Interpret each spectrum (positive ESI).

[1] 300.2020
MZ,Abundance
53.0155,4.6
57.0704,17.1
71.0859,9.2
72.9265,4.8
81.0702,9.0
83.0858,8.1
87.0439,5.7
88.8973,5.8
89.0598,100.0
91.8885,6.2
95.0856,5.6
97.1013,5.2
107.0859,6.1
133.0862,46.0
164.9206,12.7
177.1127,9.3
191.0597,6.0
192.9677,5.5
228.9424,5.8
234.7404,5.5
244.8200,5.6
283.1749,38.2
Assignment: Assigned ions: 133.0862 C6H13O3+, 89.0598 C4H9O2+. Hexaethylene glycol, OCCOCCOCCOCCOCCOCCO or a close isomer (C12H26O7, [M+NH4]+). Class: Organooxygen compounds. Estimated probability 0.93. Elutes at 559 s.
Ranked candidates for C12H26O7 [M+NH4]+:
- 0.46 Hexaethylene glycol, OCCOCCOCCOCCOCCOCCO
- 0.54 other

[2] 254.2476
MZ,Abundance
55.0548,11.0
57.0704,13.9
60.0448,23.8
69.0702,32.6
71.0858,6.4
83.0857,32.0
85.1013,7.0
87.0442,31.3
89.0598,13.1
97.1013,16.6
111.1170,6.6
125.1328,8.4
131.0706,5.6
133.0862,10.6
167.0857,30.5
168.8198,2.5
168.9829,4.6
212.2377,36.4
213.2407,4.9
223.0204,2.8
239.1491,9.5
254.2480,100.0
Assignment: Composition C16H32NO+; not identified further. Estimated probability 1.00. Elutes at 498 s.
Ranked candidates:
- 0.17 N-[(Z)-tetradec-9-enyl]acetamide, CCCCC=CCCCCCCCCNC(C)=O as [M+H]+
- 0.11 N-(3-hydroxytetradecan-2-yl)acetamide, CCCCCCCCCCCC(O)C(C)NC(C)=O as [M+H-H2O]+
- 0.72 other

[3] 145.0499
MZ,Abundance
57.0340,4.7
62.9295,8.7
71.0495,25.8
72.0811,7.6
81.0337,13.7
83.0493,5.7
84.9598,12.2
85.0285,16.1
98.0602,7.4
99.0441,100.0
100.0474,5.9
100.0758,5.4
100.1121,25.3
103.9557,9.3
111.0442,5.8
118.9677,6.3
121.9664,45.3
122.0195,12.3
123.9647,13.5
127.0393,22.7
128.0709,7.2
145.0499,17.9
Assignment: Assigned ions: 127.0393 C6H7O3+, 99.0441 C5H7O2+, 85.0285 C4H5O2+, 71.0495 C4H7O+. Composition C6H9O4+; not identified further. Estimated probability 1.00. Elutes at 540 s.

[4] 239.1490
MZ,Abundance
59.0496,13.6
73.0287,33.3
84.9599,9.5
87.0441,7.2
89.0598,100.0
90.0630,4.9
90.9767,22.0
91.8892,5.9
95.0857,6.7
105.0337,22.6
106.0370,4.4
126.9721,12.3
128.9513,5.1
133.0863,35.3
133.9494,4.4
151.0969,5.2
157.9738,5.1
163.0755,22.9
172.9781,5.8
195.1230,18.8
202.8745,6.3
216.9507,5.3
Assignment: Composition C10H23O6+; not identified further. Class: Organooxygen compounds. May be an in-source fragment. Estimated probability 1.00. Elutes at 509 s.

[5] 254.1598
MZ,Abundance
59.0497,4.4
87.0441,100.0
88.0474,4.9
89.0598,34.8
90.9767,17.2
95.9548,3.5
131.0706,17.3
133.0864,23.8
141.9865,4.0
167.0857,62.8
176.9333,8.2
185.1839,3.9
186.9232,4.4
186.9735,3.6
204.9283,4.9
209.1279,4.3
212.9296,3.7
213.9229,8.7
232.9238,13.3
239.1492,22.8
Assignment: Peaks explained: 89.0598 C4H9O2+, 87.0441 C4H7O2+. Likely formula C10H20O6 ([M+NH4]+, ion C10H24NO6+). Estimated probability 0.98. Elutes at 512 s.
Ranked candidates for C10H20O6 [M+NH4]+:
- 0.30 O=CCOCCOCCOCCOCCO
- 0.07 1,4,7,10,13-pentaoxacyclopentadecan-2-ol, OC1COCCOCCOCCOCCO1
- 0.03 methyl 3-[2-[2-(2-hydroxyethoxy)ethoxy]ethoxy]propanoate, COC(=O)CCOCCOCCOCCO
- 0.60 other

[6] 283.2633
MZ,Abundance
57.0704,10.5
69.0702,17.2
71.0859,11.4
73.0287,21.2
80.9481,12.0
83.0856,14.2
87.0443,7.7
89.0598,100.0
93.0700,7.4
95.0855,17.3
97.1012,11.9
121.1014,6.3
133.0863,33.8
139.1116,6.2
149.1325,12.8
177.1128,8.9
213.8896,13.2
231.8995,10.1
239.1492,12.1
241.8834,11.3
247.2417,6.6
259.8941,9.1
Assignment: Peaks explained: 95.0855 C7H11+, 83.0856 C6H11+, 73.0287 C3H5O2+, 69.0702 C5H9+. Composition C18H35O2+; not identified further. Estimated probability 0.95. Elutes at 507 s.

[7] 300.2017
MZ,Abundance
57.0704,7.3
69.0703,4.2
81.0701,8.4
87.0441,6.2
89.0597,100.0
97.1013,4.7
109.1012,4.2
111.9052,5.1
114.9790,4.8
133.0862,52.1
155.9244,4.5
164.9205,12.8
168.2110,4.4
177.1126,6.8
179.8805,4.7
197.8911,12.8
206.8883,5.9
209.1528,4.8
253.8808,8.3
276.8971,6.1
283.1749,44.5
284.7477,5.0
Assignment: Assigned ions: 283.1749 C12H27O7+, 133.0862 C6H13O3+, 89.0597 C4H9O2+, 87.0441 C4H7O2+, 81.0701 C6H9+, 57.0704 C4H9+. Hexaethylene glycol, OCCOCCOCCOCCOCCOCCO or a close isomer (C12H26O7, [M+NH4]+). Class: Organooxygen compounds. Estimated probability 0.93. Elutes at 529 s.
Ranked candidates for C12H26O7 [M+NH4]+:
- 0.47 Hexaethylene glycol, OCCOCCOCCOCCOCCOCCO
- 0.53 other

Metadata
Source: Homo sapiens
MS platform: Q Exactive
Study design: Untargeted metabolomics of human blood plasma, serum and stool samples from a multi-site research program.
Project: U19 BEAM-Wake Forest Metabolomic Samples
